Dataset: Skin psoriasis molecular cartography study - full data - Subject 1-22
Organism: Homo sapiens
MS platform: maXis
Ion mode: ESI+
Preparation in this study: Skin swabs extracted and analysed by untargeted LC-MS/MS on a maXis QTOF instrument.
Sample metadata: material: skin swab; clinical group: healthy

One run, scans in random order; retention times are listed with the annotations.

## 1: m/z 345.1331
211.075 [999] C14H11O2+; 309.111 [952] C19H17O4+ loss of 2 H2O; 225.092 [538] C15H13O2+; 291.100 [321] C19H15O3+ loss of 3 H2O; 273.092 [232] C19H13O2+ loss of H8O4; 263.110 [183]; 212.080 [172]; 245.093 [165]; 253.085 [132] C16H13O3+ loss of C3H8O3; 249.087 [125]; 310.113 [119]; 223.075 [114] C15H11O2+; 281.121 [94]; 199.081 [87]; 264.107 [62]; 292.105 [57]; 183.082 [54]; 343.102 [51]
-> C19H21O6+; most likely C19H20O6 as [M+H]+. No structure assigned. RT 2.8 min.
Possible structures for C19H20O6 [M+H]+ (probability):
  carpinontriol B, O=C1CCc2ccc(O)c(c2)-c2cc(ccc2O)CC(O)C(O)C1O (0.13)
  Carpinontriol A, O=C1CC(O)C(O)Cc2ccc(O)c(c2)-c2cc(ccc2O)CC1O (0.11)
  O=C1CC(O)Cc2ccc(O)c(c2)-c2cc(ccc2O)CC(O)C1O (0.04)
  something else (0.72)

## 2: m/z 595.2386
265.142 [999] C15H21O4+; 151.039 [748] C8H7O3+; 313.095 [482]; 266.150 [298] C15H22O4+•; 291.082 [194]; 247.126 [142]; 295.081 [136] C14H15O7+; 181.047 [108]; 175.075 [98] C11H11O2+; 169.050 [95] C8H9O4+; 593.220 [95]; 351.148 [94]; 127.041 [93]; 567.317 [83]; 199.071 [74]; 218.121 [74]; 267.153 [74]; 187.109 [73]
-> Composition C29H39O13+; not identified further. RT 3.5 min.
Possible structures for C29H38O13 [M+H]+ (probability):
  COc1cc(C(=O)OCC2OC(OC3CC4(C)COC(C)(C3)C4(O)C=CC(C)=CC(=O)O)C(O)C(O)C2O)ccc1O (0.37)
  something else (0.63)

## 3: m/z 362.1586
309.111 [999] C19H17O4+ loss of 2 H2O + NH3; 225.094 [554]; 345.133 [327] C19H21O6+ loss of NH3; 291.108 [222] C15H17NO5+•; 327.124 [152] C19H19O5+ loss of H2O + NH3; 239.018 [143]; 237.089 [141] C16H13O2+; 310.109 [139]; 223.079 [126]; 181.052 [124] C12H7NO+•; 230.067 [124] C9H12NO6+; 264.109 [124]; 199.078 [118]; 273.090 [118] C19H13O2+ loss of H11NO4; 285.125 [118]; 193.069 [111] C7H13O6+; 197.101 [111] C7H17O6+; 152.077 [107]
-> Composition C19H24NO6+; not identified further. RT 2.9 min.

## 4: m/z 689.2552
309.112 [999] C19H17O4+; 345.134 [822] C19H21O6+; 211.078 [424]; 225.091 [322] C15H13O2+; 291.100 [275] C19H15O3+; 327.127 [196] C12H23O10+; 245.097 [156] C18H13O+; 253.085 [146] C16H13O3+; 249.088 [129]; 346.139 [127]; 328.129 [117] C19H20O5+•; 263.106 [108] C18H15O2+; 273.086 [83]; 248.082 [77]; 223.060 [76] C11H11O5+; 212.090 [75]; 235.080 [74] C9H15O7+; 212.077 [71]
-> Composition C38H41O12+; not identified further. RT 2.9 min.

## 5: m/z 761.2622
181.049 [999] C9H9O4+; 343.102 [286] C15H19O9+; 199.063 [234]; 182.053 [142]; 401.157 [128] C22H25O7+; 265.105 [99] C14H17O5+; 167.073 [89]; 249.113 [73] C14H17O4+; 344.104 [70]; 402.153 [53]; 247.094 [51] C14H15O4+; 235.100 [50]; 373.152 [49]; 325.089 [48] C15H17O8+; 276.076 [47]; 108.053 [43]; 319.093 [43]; 743.262 [38]
-> C37H45O17+; most likely C37H44O17 as [M+H]+. No structure assigned. Likely class: Lignan glycosides. RT 3.7 min.
Possible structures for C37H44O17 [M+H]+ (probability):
  COc1cc(C(=O)OCC2OC(Oc3c(OC)cc(C4OCC5C(c6cc(OC)c(O)c(OC)c6)OCC45)cc3OC)C(O)C(O)C2O)cc(OC)c1O (in silico) (0.21)
  something else (0.79)

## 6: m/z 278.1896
278.190 [999] C20H24N+ (precursor); 233.132 [132] C18H17+ loss of C2H7N; 191.086 [50] C15H11+ loss of C5H13N; 105.070 [29] C8H9+; 205.102 [25] C16H13+ (piece *C=C1c2ccccc2CCc2ccccc21); 91.055 [25] C7H7+ benzyl/tropylium; 234.136 [22]; 218.108 [17] C17H14+•; 117.069 [17] C9H9+; 179.084 [16] C14H11+ loss of C6H13N; 178.078 [10]; 204.092 [10]; 203.086 [10]; 155.084 [10] C12H11+; 192.093 [9]; 193.102 [7] C15H13+ loss of C5H11N
-> C20H23N, seen as [M+H]+. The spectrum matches Amitriptyline, c1cccc2c1C(=CCCN(C)C)c1ccccc1CC2 (MSI level 2). Belongs to Benzenoids / Dibenzocycloheptenes. RT 4.2 min.

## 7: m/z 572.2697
167.071 [999] C9H11O3+; 423.198 [593] C22H31O8+; 405.190 [437] C22H29O7+; 181.048 [289] C9H9O4+; 193.088 [201] C14H11N+•; 181.083 [125]; 424.208 [111]; 163.078 [108]; 387.189 [102] C18H29NO8+•; 406.194 [94]; 343.106 [75]; 355.143 [72]; 233.122 [58]; 168.074 [58]; 341.140 [56]; 85.028 [55] C4H5O2+; 179.070 [55] C10H11O3+; 137.058 [55] C8H9O2+
-> Composition C27H42NO12+; not identified further. Likely class: Lignan glycosides. RT 3.2 min.

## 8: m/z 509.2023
181.049 [999] C9H9O4+; 343.100 [230] C15H19O9+; 199.060 [117] C9H11O5+; 182.053 [91]; 325.092 [73] C15H17O8+; 344.104 [32]; 326.096 [16]; 183.054 [15]; 345.110 [12]; 283.080 [12]; 155.071 [11]
-> C25H33O11+; most likely C25H32O11 as [M+H]+. No structure assigned. Likely class: Tannins. RT 3.4 min.

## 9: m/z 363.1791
137.059 [999] C8H9O2+; 163.075 [776] C10H11O2+; 327.159 [693] C20H23O4+ loss of 2 H2O; 295.139 [489]; 167.066 [319]; 164.080 [303]; 296.133 [280]; 189.093 [242]; 328.166 [177] C20H24O4+•; 203.115 [173]; 89.057 [151]; 107.045 [130]; 191.073 [121]; 204.125 [121]; 245.100 [110] C11H17O6+; 125.091 [103]; 345.132 [103]; 293.177 [101]
-> Composition C20H27O6+; not identified further. RT 3.1 min.

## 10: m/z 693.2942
347.148 [999] C19H23O6+; 211.074 [619] C14H11O2+; 311.128 [452] C19H19O4+; 253.087 [234]; 348.152 [211]; 275.103 [205]; 467.179 [125]; 225.093 [91]; 293.116 [90] C19H17O3+; 269.115 [77] C17H17O3+; 212.080 [75]; 257.099 [75]; 249.087 [73]; 209.097 [70] C15H13O+; 232.091 [68]; 213.079 [67]; 312.130 [56]; 265.143 [55] C15H21O4+
-> Composition C38H45O12+; not identified further. RT 2.7 min.

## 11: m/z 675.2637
313.092 [999] C14H17O8+; 151.038 [556] C8H7O3+; 181.050 [285] C9H9O4+; 169.049 [238] C8H9O4+; 314.095 [192]; 137.059 [103] C8H9O2+; 295.080 [85] C14H15O7+; 343.101 [61] C15H19O9+; 345.169 [59] C20H25O5+; 327.156 [57] C20H23O4+; 175.075 [50] C11H11O2+; 325.091 [44] C15H17O8+; 331.160 [38]; 125.059 [35]; 315.097 [35]; 326.093 [31]; 127.039 [29]; 152.042 [29]
-> Composition C34H43O14+; not identified further. Likely class: Lignan glycosides. RT 3.7 min.

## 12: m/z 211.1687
135.118 [999] C10H15+ loss of C3H8O2; 193.158 [738] C13H21O+ loss of H2O; 109.100 [735] C8H13+; 175.146 [528] C13H19+ loss of 2 H2O; 211.169 [430] C13H23O2+ (precursor); 151.111 [237] C10H15O+ loss of C3H8O; 121.102 [225]; 133.103 [216]; 119.089 [204]; 107.087 [199]; 110.101 [190]; 109.064 [187] C7H9O+; 120.087 [184]; 83.048 [181] C5H7O+; 178.055 [175]; 192.150 [163] C13H20O+•; 151.153 [148]; 123.115 [142]
-> Composition C13H23O2+; not identified further. May be an in-source fragment. RT 3.3 min.

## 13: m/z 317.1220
209.079 [999] C11H13O4+; 197.081 [717] C10H13O4+; 194.057 [500] C10H10O4+•; 227.092 [496] C11H15O5+ loss of C3H6O3; 281.102 [448] C14H17O6+ loss of 2 H2O; 299.112 [375] C14H19O7+ loss of H2O; 263.090 [340] C14H15O5+ loss of 3 H2O; 210.085 [328]; 251.091 [236] C13H15O5+ loss of CH6O3; 185.077 [178]; 198.081 [156]; 182.059 [150]; 223.094 [141]; 133.048 [135] C5H9O4+; 166.064 [133]; 223.055 [129]; 191.075 [124]; 167.074 [116]
-> Composition C14H21O8+; not identified further. May be an in-source fragment. RT 2.5 min.

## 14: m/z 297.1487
279.137 [999] C19H19O2+ loss of H2O; 237.090 [445] C16H13O2+ loss of C3H8O; 211.074 [294] C14H11O2+ loss of C5H10O; 223.070 [285]; 225.097 [267]; 181.102 [231] C14H13+; 195.079 [231] C14H11O+; 261.128 [231] C19H17O+ loss of 2 H2O; 280.141 [218]; 215.090 [155]; 251.146 [139]; 201.184 [137]; 117.093 [135]; 233.096 [135] C17H13O+ loss of C2H8O2; 238.105 [126]; 91.054 [124] C7H7+; 295.167 [123]; 201.066 [115]
-> Composition C19H21O3+; not identified further. RT 3.0 min.
Possible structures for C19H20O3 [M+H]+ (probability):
  Cryptotanshinone, CC1COC2=C1C(=O)C(=O)c1c2ccc2c1CCCC2(C)C (0.25)
  something else (0.75)

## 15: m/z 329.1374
311.127 [999] C19H19O4+ loss of H2O; 237.090 [426] C16H13O2+ loss of C3H8O3; 211.075 [309] C14H11O2+; 291.101 [264]; 309.112 [255]; 292.105 [231]; 293.117 [230] C19H17O3+ loss of 2 H2O; 310.113 [196]; 312.131 [191]; 275.106 [131] C19H15O2+ loss of 3 H2O; 212.077 [127]; 241.085 [107] C15H13O3+ loss of C4H8O2; 265.123 [92] C18H17O2+ loss of CH2O2 + H2O; 263.105 [82] C18H15O2+ loss of CH6O3; 199.075 [75] C13H11O2+; 249.089 [75] C17H13O2+ loss of C2H8O3; 245.097 [56] C18H13O+ loss of CH8O4; 219.080 [49] C16H11O+
-> Composition C19H21O5+; not identified further. RT 3.2 min.

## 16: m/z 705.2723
181.049 [999] C9H9O4+; 343.103 [465] C15H19O9+; 182.053 [272]; 199.060 [169] C9H11O5+; 327.156 [53] C20H23O4+; 325.095 [42]; 203.108 [36]; 345.160 [35]; 241.073 [35]; 344.107 [30]; 184.070 [30]; 369.159 [29]; 325.204 [23]; 345.098 [19]; 163.073 [18]; 643.996 [17]; 220.115 [17]; 240.098 [17]
-> Composition C35H45O15+; not identified further. Likely class: Lignan glycosides. RT 3.7 min.

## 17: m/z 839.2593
181.050 [999] C9H9O4+; 343.102 [198] C15H19O9+; 185.083 [198]; 313.091 [195] C14H17O8+; 275.088 [150]; 283.087 [107]; 182.052 [98]; 169.050 [95] C8H9O4+; 301.091 [78] C13H17O8+; 151.035 [73]; 199.056 [67]; 295.083 [65] C14H15O7+; 294.098 [59]; 167.073 [53]; 296.088 [52]; 277.086 [49] C18H13O3+; 509.168 [49]; 474.129 [48]
-> C38H47O21+; most likely C38H46O21 as [M+H]+. No structure assigned. Likely class: Tannins. RT 3.4 min.

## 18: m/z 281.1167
199.075 [999] C13H11O2+ loss of C5H6O; 211.073 [502]; 281.119 [421] C18H17O3+ (precursor); 263.109 [99]; 239.107 [97] C16H15O2+ loss of C2H2O; 200.075 [91]; 212.074 [82]; 159.084 [71]; 169.063 [71] C12H9O+; 152.064 [69]; 222.100 [63]; 193.011 [58]; 241.078 [58]; 168.065 [56]; 248.076 [56]; 165.073 [55]; 200.115 [54]; 213.092 [54]
-> Composition C18H17O3+; not identified further. RT 3.2 min.

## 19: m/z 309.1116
291.102 [999] C19H15O3+ loss of H2O; 211.076 [914] C14H11O2+ loss of C5H6O2; 309.112 [612] C19H17O4+ (precursor); 263.107 [592] C18H15O2+ loss of CH2O2; 245.097 [382] C18H13O+ loss of CH2O2 + H2O; 292.106 [210]; 199.078 [203]; 237.092 [193] C16H13O2+ loss of C3H4O2; 307.151 [126]; 273.091 [119] C19H13O2+ loss of 2 H2O; 264.110 [88]; 235.111 [80] C17H15O+ loss of C2H2O3; 215.089 [72]; 249.089 [72] C17H13O2+ loss of C2H4O2; 165.071 [71]; 219.078 [68]; 246.101 [64]; 212.077 [63]
-> Composition C19H17O4+; not identified further. RT 3.2 min.

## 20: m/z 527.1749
181.048 [999] C9H9O4+; 343.101 [275] C15H19O9+; 185.081 [224] C9H13O4+; 199.061 [178] C9H11O5+; 325.090 [172] C15H17O8+; 182.051 [104]; 153.056 [74]; 344.118 [50]; 345.103 [49]; 207.098 [45]; 178.015 [39]; 169.047 [35]; 495.185 [32]; 184.070 [31]; 429.131 [31]; 329.121 [31]; 97.065 [30]; 225.096 [30]
-> C24H31O13+; most likely C24H30O13 as [M+H]+. No structure assigned. RT 3.4 min.
Possible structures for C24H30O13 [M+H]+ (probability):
  COc1cc(C(=O)OCC2OC(Oc3cc(OC)c(OC)c(OC)c3)C(O)C(O)C2O)cc(OC)c1O (0.20)
  COc1cc(OC)c(OC2OC(COC(=O)c3cc(OC)c(O)c(OC)c3)C(O)C(O)C2O)c(OC)c1 (in silico) (0.03)
  something else (0.77)
